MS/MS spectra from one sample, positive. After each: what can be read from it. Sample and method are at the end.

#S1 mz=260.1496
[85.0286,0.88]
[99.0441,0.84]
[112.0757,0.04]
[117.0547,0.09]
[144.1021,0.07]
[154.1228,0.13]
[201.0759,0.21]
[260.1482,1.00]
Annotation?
[M+H]+ of CAR 5:1;O, C12H21NO5 (rule-based lipid annotation). The places of the oxygens and of any double bond are not determined. Retention time: 0.7 min.
Annotated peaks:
- 260.1482 precursor
- 201.0759 C9H13O5+ loss of C3H9N
- 154.1228 C9H16NO+ loss of C3H6O4
- 144.1021 C7H14NO2+ loss of C5H8O3
- 117.0547 C5H9O3+ loss of C7H13NO2
- 112.0757 C6H10NO+ loss of C6H12O4
- 99.0441 C5H7O2+ loss of C7H15NO3
- 85.0286 C4H5O2+ loss of C8H17NO3

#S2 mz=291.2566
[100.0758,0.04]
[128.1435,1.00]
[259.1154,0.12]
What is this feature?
Unknown. Retention time: 0.7 min.

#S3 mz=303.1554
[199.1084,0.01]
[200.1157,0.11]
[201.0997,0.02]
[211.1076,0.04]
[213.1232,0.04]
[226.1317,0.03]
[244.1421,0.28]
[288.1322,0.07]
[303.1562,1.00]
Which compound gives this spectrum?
Likely formula C13H22N2O6 ([M+H]+, ion C13H23N2O6+). Class: Carboxylic acids and derivatives. Retention time: 0.7 min.
Possible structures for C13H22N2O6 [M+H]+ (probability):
- Palythinol, COC1=C(NC(C)CO)CC(O)(CO)CC1=NCC(=O)O, p=20%
- COC1=C(NCC(C)O)CC(O)(CO)CC1=NCC(=O)O, p=8%
- COC1=C(NCCO)CC(O)(CO)CC1=[N+](C)CC(=O)[O-], p=7%
- CN=C1CC(O)(CO)CC(NC(C(=O)O)C(C)O)=C1OC, p=6%
- other, p=59%
Annotated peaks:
- 303.1562 precursor
- 288.1322 C12H20N2O6+•
- 226.1317 C11H18N2O3+•
- 213.1232 C10H17N2O3+ loss of C3H6O3
- 211.1076 C10H15N2O3+ loss of C3H8O3
- 199.1084 C9H15N2O3+ loss of C4H8O3

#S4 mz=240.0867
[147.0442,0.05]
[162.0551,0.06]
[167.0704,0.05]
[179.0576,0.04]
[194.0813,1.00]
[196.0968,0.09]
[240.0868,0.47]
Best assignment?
Likely formula C11H13NO5 ([M+H]+, ion C11H14NO5+). Retention time: 0.9 min.
Annotated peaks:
- 240.0868 precursor
- 196.0968 C10H14NO3+ loss of CO2
- 194.0813 C10H12NO3+ loss of CH2O2
- 167.0704 C9H11O3+ loss of C2H3NO2
- 162.0551 C9H8NO2+ loss of C2H6O3
- 147.0442 C9H7O2+ loss of C2H7NO3

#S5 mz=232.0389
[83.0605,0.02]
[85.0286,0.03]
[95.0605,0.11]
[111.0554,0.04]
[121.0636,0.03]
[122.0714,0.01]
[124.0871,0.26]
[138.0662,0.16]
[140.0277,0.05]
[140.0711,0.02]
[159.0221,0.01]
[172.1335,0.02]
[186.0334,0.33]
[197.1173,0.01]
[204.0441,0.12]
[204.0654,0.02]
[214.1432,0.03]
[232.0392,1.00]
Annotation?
Likely formula C7H9N3O4S ([M+H]+, ion C7H10N3O4S+). Retention time: 1.0 min.
Annotated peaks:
- 232.0392 precursor
- 204.0441 C6H10N3O3S+ loss of CO
- 186.0334 C6H8N3O2S+ loss of CH2O2
- 159.0221 C5H7N2O2S+ loss of C2H3NO2
- 140.0277 C5H6N3S+ loss of C2H4O4
- 138.0662 C6H8N3O+ loss of CH2O3S
- 124.0871 C6H10N3+ loss of CO4S
- 122.0714 C6H8N3+ loss of CH2O4S
- 111.0554 C5H7N2O+ loss of C2H3NO3S
- 95.0605 C5H7N2+ loss of C2H3NO4S
- 85.0286 C4H5O2+ loss of C3H5N3O2S
- 83.0605 C4H7N2+ loss of C3H3NO4S

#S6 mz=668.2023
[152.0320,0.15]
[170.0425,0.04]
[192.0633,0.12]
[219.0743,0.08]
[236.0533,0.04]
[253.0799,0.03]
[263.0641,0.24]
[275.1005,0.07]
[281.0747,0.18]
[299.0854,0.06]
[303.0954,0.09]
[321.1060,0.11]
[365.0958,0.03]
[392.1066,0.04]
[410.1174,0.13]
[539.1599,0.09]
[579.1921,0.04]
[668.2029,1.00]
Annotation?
Ion formula C25H35N5NaO15+; adduct and structure open. Another ion of the same compound would help confirm this. Retention time: 1.0 min.
Annotated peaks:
- 668.2029 precursor
- 579.1921 C23H32N4NaO12+ loss of C2H3NO3
- 539.1599 C20H28N4NaO12+ loss of C5H7NO3
- 410.1174 C15H21N3NaO9+
- 392.1066 C15H19N3NaO8+
- 365.0958 C14H18N2NaO8+
- 321.1060 C13H18N2NaO6+
- 303.0954 C13H16N2NaO5+
- 281.0747 C10H14N2NaO6+
- 275.1005 C12H16N2NaO4+
- 263.0641 C10H12N2NaO5+
- 253.0799 C9H14N2NaO5+
- 236.0533 C9H11NNaO5+
- 219.0743 C9H12N2NaO3+
- 192.0633 C8H11NNaO3+
- 170.0425 C5H9NNaO4+
- 152.0320 C5H7NNaO3+

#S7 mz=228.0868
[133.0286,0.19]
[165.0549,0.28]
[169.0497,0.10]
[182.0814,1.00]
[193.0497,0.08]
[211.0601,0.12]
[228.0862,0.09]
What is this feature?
Likely formula C10H13NO5 ([M+H]+, ion C10H14NO5+). Retention time: 1.0 min.
Annotated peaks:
- 228.0862 precursor
- 211.0601 C10H11O5+ loss of NH3
- 193.0497 C10H9O4+ loss of H2O + NH3
- 182.0814 C9H12NO3+ loss of CH2O2
- 169.0497 C8H9O4+ loss of C2H5NO
- 165.0549 C9H9O3+ loss of CH5NO2
- 133.0286 C8H5O2+ loss of C2H9NO3

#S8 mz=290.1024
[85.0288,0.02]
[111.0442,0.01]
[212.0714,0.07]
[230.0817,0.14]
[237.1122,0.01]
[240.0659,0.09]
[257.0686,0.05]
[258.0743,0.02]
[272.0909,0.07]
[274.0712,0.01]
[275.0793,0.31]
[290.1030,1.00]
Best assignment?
Ion formula C15H16NO5+; adduct and structure open. Retention time: 1.0 min.
Annotated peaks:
- 290.1030 precursor
- 275.0793 C14H13NO5+•
- 274.0712 C14H12NO5+ loss of CH4
- 257.0686 C14H11NO4+•
- 240.0659 C14H10NO3+ loss of CH6O2
- 230.0817 C13H12NO3+ loss of C2H4O2
- 212.0714 C13H10NO2+ loss of C2H6O3
- 111.0442 C6H7O2+ loss of C9H9NO3
- 85.0288 C4H5O2+

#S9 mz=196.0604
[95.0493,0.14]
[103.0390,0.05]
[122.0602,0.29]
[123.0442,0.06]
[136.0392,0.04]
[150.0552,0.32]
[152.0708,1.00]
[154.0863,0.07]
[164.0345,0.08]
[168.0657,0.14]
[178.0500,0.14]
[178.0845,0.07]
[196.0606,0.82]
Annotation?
Ion formula C9H10NO4+; adduct and structure open. Retention time: 1.0 min.
Annotated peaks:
- 196.0606 precursor
- 178.0500 C9H8NO3+ loss of H2O
- 168.0657 C8H10NO3+ loss of CO
- 164.0345 C8H6NO3+ loss of CH4O
- 152.0708 C8H10NO2+ loss of CO2
- 150.0552 C8H8NO2+ loss of CH2O2
- 136.0392 C7H6NO2+ loss of C2H4O2
- 123.0442 C7H7O2+ loss of C2H3NO2
- 122.0602 C7H8NO+ loss of C2H2O3
- 103.0390 C4H7O3+ loss of C5H3NO
- 95.0493 C6H7O+ loss of C3H3NO3

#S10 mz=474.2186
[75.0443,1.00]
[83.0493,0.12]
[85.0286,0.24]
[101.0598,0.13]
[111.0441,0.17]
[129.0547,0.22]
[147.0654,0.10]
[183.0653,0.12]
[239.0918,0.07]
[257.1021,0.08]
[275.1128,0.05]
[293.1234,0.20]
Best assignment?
Likely formula C18H32O13 ([M+NH4]+, ion C18H36NO13+). Retention time: 1.1 min.
Annotated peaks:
- 293.1234 C12H21O8+ loss of C6H15NO5
- 257.1021 C12H17O6+
- 239.0918 C12H15O5+
- 183.0653 C9H11O4+
- 147.0654 C6H11O4+
- 129.0547 C6H9O3+
- 111.0441 C6H7O2+
- 101.0598 C5H9O2+
- 85.0286 C4H5O2+
- 83.0493 C5H7O+
- 75.0443 C3H7O2+

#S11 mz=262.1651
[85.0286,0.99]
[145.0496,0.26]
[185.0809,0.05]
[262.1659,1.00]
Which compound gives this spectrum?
acylcarnitine; CAR 5:0;O; C12H23NO5; [M+H]+. The places of the oxygens and of any double bond are not determined. Retention time: 1.1 min.
Annotated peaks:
- 262.1659 precursor
- 185.0809 C9H13O4+ loss of C3H11NO
- 145.0496 C6H9O4+ loss of C6H15NO
- 85.0286 C4H5O2+ loss of C8H19NO3

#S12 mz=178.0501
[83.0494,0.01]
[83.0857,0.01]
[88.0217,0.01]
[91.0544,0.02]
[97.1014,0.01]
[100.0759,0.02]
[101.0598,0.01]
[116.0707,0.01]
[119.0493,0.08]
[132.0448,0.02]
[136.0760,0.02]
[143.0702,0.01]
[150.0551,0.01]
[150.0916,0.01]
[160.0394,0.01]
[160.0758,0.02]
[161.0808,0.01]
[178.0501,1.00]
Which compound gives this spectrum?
Ion formula C9H8NO3+; adduct and structure open. Another ion of the same compound would help confirm this. Retention time: 1.2 min.
Annotated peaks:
- 178.0501 precursor
- 160.0394 C9H6NO2+ loss of H2O
- 150.0551 C8H8NO2+ loss of CO
- 132.0448 C8H6NO+ loss of CH2O2
- 119.0493 C8H7O+ loss of CHNO2
- 91.0544 C7H7+ loss of C2HNO3

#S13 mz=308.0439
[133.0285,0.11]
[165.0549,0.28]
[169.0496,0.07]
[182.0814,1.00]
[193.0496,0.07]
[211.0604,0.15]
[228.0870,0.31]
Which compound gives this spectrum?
Likely formula C10H13NO8S ([M+H]+, ion C10H14NO8S+). Retention time: 1.2 min.
Annotated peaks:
- 228.0870 C10H14NO5+ loss of SO3
- 211.0604 C10H11O5+ loss of H3NO3S
- 182.0814 C9H12NO3+ loss of CH2O5S
- 169.0496 C8H9O4+ loss of C2H5NO4S
- 165.0549 C9H9O3+ loss of CH5NO5S
- 133.0285 C8H5O2+ loss of C2H9NO6S

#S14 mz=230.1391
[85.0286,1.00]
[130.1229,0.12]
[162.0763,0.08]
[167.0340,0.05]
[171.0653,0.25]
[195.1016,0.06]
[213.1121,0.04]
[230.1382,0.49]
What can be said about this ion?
[M+H]+ of CAR 4:1, C11H19NO4 (rule-based lipid annotation). Double-bond position and branching are not determined. Retention time: 1.3 min.
Annotated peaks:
- 230.1382 precursor
- 213.1121 C11H17O4+ loss of NH3
- 195.1016 C11H15O3+ loss of H2O + NH3
- 171.0653 C8H11O4+ loss of C3H9N
- 162.0763 C6H12NO4+ loss of C5H8
- 130.1229 C7H16NO+ loss of C4H4O3
- 85.0286 C4H5O2+ loss of C7H15NO2

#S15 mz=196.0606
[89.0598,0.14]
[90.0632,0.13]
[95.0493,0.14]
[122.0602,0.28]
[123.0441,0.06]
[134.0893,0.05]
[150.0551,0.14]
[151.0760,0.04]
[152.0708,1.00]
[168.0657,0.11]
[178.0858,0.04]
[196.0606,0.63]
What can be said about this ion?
Ion formula C9H10NO4+; adduct and structure open. Retention time: 1.5 min.
Annotated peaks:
- 196.0606 precursor
- 168.0657 C8H10NO3+ loss of CO
- 152.0708 C8H10NO2+ loss of CO2
- 150.0551 C8H8NO2+ loss of CH2O2
- 123.0441 C7H7O2+ loss of C2H3NO2
- 122.0602 C7H8NO+ loss of C2H2O3
- 95.0493 C6H7O+ loss of C3H3NO3

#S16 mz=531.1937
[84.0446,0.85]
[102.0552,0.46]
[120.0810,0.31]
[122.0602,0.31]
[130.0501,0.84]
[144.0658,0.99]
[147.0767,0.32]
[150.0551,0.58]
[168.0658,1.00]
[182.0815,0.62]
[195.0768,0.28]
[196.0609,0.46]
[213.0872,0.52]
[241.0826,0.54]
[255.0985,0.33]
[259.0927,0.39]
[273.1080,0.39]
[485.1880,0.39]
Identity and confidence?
Likely formula C21H30N4O12 ([M+H]+, ion C21H31N4O12+). Retention time: 1.5 min.
Annotated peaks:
- 485.1880 C20H29N4O10+ loss of CH2O2
- 273.1080 C11H17N2O6+
- 259.0927 C10H15N2O6+
- 255.0985 C11H15N2O5+
- 241.0826 C10H13N2O5+
- 213.0872 C9H13N2O4+
- 196.0609 C9H10NO4+
- 195.0768 C9H11N2O3+
- 182.0815 C9H12NO3+
- 168.0658 C8H10NO3+
- 150.0551 C8H8NO2+
- 147.0767 C5H11N2O3+
- 144.0658 C6H10NO3+
- 130.0501 C5H8NO3+
- 122.0602 C7H8NO+
- 120.0810 C8H10N+
- 102.0552 C4H8NO2+
- 84.0446 C4H6NO+

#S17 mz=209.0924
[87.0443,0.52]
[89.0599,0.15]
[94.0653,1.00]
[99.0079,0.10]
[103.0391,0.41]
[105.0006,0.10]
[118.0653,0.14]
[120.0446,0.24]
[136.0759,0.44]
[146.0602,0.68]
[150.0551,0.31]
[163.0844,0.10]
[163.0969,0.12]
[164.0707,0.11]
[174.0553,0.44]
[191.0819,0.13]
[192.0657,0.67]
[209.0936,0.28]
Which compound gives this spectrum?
Level 3: C10H12N2O3 | [M+H]+ | Kynurenine or isomer | Nc1ccccc1C(=O)CC(N)C(=O)O. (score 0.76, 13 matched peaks). Retention time: 1.6 min.
Annotated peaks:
- 209.0936 precursor
- 192.0657 C10H10NO3+ loss of NH3
- 174.0553 C10H8NO2+ loss of H2O + NH3
- 164.0707 C9H10NO2+ loss of CH3NO
- 150.0551 C8H8NO2+ loss of C2H5NO
- 146.0602 C9H8NO+ loss of CH5NO2
- 136.0759 C8H10NO+ loss of C2H3NO2
- 120.0446 C7H6NO+ loss of C3H7NO2
- 118.0653 C8H8N+ loss of C2H5NO3
- 99.0079 C4H3O3+ loss of C6H10N2
- 94.0653 C6H8N+ loss of C4H5NO3

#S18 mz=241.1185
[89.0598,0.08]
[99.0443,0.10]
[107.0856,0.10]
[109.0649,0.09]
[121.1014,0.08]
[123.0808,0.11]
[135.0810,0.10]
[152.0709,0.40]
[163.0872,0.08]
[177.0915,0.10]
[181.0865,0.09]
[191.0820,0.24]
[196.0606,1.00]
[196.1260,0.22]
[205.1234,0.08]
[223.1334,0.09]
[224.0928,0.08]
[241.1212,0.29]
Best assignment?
Ion formula probably C11H17N2O4+. Retention time: 1.6 min.
Annotated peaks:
- 241.1212 precursor
- 224.0928 C11H14NO4+ loss of NH3
- 196.0606 C9H10NO4+ loss of C2H7N
- 191.0820 C10H11N2O2+ loss of CH6O2
- 181.0865 C10H13O3+ loss of CH4N2O
- 163.0872 C9H11N2O+ loss of C2H6O3
- 152.0709 C8H10NO2+ loss of C3H7NO2
- 135.0810 C9H11O+ loss of C2H6N2O3
- 123.0808 C8H11O+ loss of C3H6N2O3
- 109.0649 C7H9O+ loss of C4H8N2O3
- 107.0856 C8H11+ loss of C3H6N2O4
- 99.0443 C5H7O2+ loss of C6H10N2O2
- 89.0598 C4H9O2+ loss of C7H8N2O2

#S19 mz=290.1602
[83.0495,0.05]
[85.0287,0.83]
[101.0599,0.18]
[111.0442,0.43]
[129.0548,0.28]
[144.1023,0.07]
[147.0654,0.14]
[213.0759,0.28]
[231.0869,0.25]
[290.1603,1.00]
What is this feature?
[M+H]+ of CAR 6:1;O2, C13H23NO6 (rule-based lipid annotation). Retention time: 1.7 min.
Annotated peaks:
- 290.1603 precursor
- 231.0869 C10H15O6+ loss of C3H9N
- 213.0759 C10H13O5+ loss of C3H11NO
- 147.0654 C6H11O4+ loss of C7H13NO2
- 144.1023 C7H14NO2+ loss of C6H10O4
- 129.0548 C6H9O3+ loss of C7H15NO3
- 111.0442 C6H7O2+ loss of C7H17NO4
- 101.0599 C5H9O2+ loss of C8H15NO4
- 85.0287 C4H5O2+
- 83.0495 C5H7O+

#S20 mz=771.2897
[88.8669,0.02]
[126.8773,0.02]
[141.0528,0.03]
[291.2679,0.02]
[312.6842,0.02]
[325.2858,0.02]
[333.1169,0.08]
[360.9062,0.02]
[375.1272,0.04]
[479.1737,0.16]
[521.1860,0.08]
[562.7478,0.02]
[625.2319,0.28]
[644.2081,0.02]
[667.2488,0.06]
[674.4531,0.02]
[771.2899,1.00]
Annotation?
Likely formula C30H52O21 ([M+Na]+, ion C30H52NaO21+). Retention time: 1.9 min.
Annotated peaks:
- 771.2899 precursor
- 625.2319 C24H42NaO17+ loss of C6H10O4
- 479.1737 C18H32NaO13+
- 375.1272 C14H24NaO10+
- 333.1169 C12H22NaO9+
- 291.2679 C20H35O+
- 141.0528 C5H10NaO3+

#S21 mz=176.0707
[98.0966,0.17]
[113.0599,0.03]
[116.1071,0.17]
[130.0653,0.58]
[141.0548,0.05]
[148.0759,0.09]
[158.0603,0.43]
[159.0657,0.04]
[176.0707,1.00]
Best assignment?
Likely formula C10H9NO2 ([M+H]+, ion C10H10NO2+). Retention time: 1.9 min.
Annotated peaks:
- 176.0707 precursor
- 158.0603 C10H8NO+ loss of H2O
- 148.0759 C9H10NO+ loss of CO
- 130.0653 C9H8N+ loss of CH2O2

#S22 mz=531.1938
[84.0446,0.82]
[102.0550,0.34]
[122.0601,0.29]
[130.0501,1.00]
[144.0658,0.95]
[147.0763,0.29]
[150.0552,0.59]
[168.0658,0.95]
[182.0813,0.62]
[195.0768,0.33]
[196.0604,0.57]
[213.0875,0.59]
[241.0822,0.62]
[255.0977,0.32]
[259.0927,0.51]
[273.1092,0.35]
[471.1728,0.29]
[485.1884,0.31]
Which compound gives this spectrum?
Likely formula C21H30N4O12 ([M+H]+, ion C21H31N4O12+). Class: Carboxylic acids and derivatives. Retention time: 2.0 min.
Annotated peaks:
- 485.1884 C20H29N4O10+ loss of CH2O2
- 471.1728 C19H27N4O10+ loss of C2H4O2
- 273.1092 C11H17N2O6+
- 259.0927 C10H15N2O6+
- 255.0977 C11H15N2O5+
- 241.0822 C10H13N2O5+
- 213.0875 C9H13N2O4+
- 196.0604 C9H10NO4+
- 195.0768 C9H11N2O3+
- 182.0813 C9H12NO3+
- 168.0658 C8H10NO3+
- 150.0552 C8H8NO2+
- 147.0763 C5H11N2O3+
- 144.0658 C6H10NO3+
- 130.0501 C5H8NO3+
- 122.0601 C7H8NO+
- 102.0550 C4H8NO2+
- 84.0446 C4H6NO+

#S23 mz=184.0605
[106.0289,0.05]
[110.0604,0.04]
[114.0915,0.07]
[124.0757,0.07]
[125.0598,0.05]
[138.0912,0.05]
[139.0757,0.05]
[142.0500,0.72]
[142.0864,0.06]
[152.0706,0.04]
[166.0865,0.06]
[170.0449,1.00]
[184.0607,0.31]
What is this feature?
Likely formula C8H9NO4 ([M+H]+, ion C8H10NO4+). Class: Pyridines and derivatives. Retention time: 2.1 min.
Possible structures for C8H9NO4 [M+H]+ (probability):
- methyl 5-(dihydroxymethyl)pyridine-2-carboxylate, COC(=O)c1ccc(C(O)O)cn1, p=16%
- other, p=84%
Annotated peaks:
- 184.0607 precursor
- 170.0449 C7H8NO4+ loss of CH2
- 142.0500 C6H8NO3+ loss of C2H2O
- 125.0598 C7H9O2+ loss of CHNO2
- 110.0604 C6H8NO+ loss of C2H2O3
- 106.0289 C6H4NO+ loss of C2H6O3

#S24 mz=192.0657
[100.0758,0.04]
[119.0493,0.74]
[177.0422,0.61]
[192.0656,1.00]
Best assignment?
Likely formula C10H9NO3 ([M+H]+, ion C10H10NO3+). Retention time: 2.2 min.
Annotated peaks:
- 192.0656 precursor
- 177.0422 C9H7NO3+•
- 119.0493 C8H7O+ loss of C2H3NO2

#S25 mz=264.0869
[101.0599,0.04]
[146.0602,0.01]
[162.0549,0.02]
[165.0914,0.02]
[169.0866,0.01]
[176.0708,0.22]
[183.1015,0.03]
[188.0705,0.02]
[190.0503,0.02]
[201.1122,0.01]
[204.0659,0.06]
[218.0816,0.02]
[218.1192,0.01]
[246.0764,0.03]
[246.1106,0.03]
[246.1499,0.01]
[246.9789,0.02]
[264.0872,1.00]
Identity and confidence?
Ion formula C13H14NO5+; adduct and structure open. Retention time: 2.2 min.
Annotated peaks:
- 264.0872 precursor
- 246.0764 C13H12NO4+ loss of H2O
- 218.0816 C12H12NO3+ loss of CH2O2
- 204.0659 C11H10NO3+ loss of C2H4O2
- 190.0503 C10H8NO3+ loss of C3H6O2
- 188.0705 C11H10NO2+ loss of C2H4O3
- 176.0708 C10H10NO2+ loss of C3H4O3
- 165.0914 C10H13O2+ loss of C3HNO3
- 162.0549 C9H8NO2+ loss of C4H6O3
- 146.0602 C9H8NO+ loss of C4H6O4
- 101.0599 C5H9O2+ loss of C8H5NO3

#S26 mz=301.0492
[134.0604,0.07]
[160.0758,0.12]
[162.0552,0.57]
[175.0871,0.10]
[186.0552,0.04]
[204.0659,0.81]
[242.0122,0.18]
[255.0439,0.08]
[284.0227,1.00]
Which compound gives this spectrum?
Likely formula C11H12N2O6S ([M+H]+, ion C11H13N2O6S+). Retention time: 2.3 min.
Possible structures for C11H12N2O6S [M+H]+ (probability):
- NC(Cc1c[nH]c2ccc(OS(=O)(=O)O)cc12)C(=O)O (in silico), p=7%
- NC(Cc1c[nH]c2cc(OS(=O)(=O)O)ccc12)C(=O)O (in silico), p=6%
- other, p=87%
Annotated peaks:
- 284.0227 C11H10NO6S+ loss of NH3
- 255.0439 C10H11N2O4S+ loss of CH2O2
- 242.0122 C9H8NO5S+ loss of C2H5NO
- 204.0659 C11H10NO3+ loss of H3NO3S
- 175.0871 C10H11N2O+ loss of CH2O5S
- 162.0552 C9H8NO2+ loss of C2H5NO4S
- 160.0758 C10H10NO+ loss of CH3NO5S
- 134.0604 C8H8NO+ loss of C3H5NO5S

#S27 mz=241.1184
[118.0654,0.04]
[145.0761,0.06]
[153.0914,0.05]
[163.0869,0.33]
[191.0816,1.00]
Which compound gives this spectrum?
Likely formula C11H16N2O4 ([M+H]+, ion C11H17N2O4+). Retention time: 2.3 min.
Annotated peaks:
- 191.0816 C10H11N2O2+ loss of CH6O2
- 163.0869 C9H11N2O+ loss of C2H6O3
- 153.0914 C9H13O2+ loss of C2H4N2O2
- 145.0761 C9H9N2+ loss of C2H8O4
- 118.0654 C8H8N+ loss of C3H9NO4

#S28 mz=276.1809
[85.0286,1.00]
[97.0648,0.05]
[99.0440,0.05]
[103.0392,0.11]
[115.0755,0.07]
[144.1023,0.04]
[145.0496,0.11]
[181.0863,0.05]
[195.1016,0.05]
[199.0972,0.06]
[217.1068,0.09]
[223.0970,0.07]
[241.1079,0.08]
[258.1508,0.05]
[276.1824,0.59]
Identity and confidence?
Level 3: CAR 6:0;O | C13H25NO5 | [M+H]+. Retention time: 2.4 min.
Annotated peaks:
- 276.1824 precursor
- 217.1068 C10H17O5+ loss of C3H9N
- 199.0972 C10H15O4+ loss of C3H11NO
- 195.1016 C11H15O3+ loss of C2H11NO2
- 181.0863 C10H13O3+ loss of C3H13NO2
- 145.0496 C6H9O4+ loss of C7H17NO
- 144.1023 C7H14NO2+ loss of C6H12O3
- 115.0755 C6H11O2+ loss of C7H15NO3
- 103.0392 C4H7O3+ loss of C9H19NO2
- 99.0440 C5H7O2+ loss of C8H19NO3
- 97.0648 C6H9O+ loss of C7H17NO4
- 85.0286 C4H5O2+ loss of C9H21NO3

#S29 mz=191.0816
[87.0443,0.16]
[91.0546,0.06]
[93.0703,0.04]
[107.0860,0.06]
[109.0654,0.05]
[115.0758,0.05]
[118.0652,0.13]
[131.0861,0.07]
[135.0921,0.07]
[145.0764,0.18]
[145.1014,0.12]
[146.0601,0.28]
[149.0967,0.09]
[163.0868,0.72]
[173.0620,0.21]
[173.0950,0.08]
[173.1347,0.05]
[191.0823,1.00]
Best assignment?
Ion formula C10H11N2O2+; adduct and structure open. Retention time: 2.5 min.
Possible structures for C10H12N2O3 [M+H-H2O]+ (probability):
- Kynurenine, Nc1ccccc1C(=O)CC(N)C(=O)O, p=16%
- other, p=84%
Annotated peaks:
- 191.0823 precursor
- 163.0868 C9H11N2O+ loss of CO
- 146.0601 C9H8NO+ loss of CH3NO
- 145.0764 C9H9N2+ loss of CH2O2
- 135.0921 C8H11N2+ loss of C2O2
- 118.0652 C8H8N+ loss of C2H3NO2
- 109.0654 C7H9O+ loss of C3H2N2O
- 107.0860 C8H11+ loss of C2N2O2
- 93.0703 C7H9+ loss of C3H2N2O2
- 91.0546 C7H7+ loss of C3H4N2O2
- 87.0443 C4H7O2+ loss of C6H4N2

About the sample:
Source given for the study: environmental samples
Instrument: Q Exactive
Study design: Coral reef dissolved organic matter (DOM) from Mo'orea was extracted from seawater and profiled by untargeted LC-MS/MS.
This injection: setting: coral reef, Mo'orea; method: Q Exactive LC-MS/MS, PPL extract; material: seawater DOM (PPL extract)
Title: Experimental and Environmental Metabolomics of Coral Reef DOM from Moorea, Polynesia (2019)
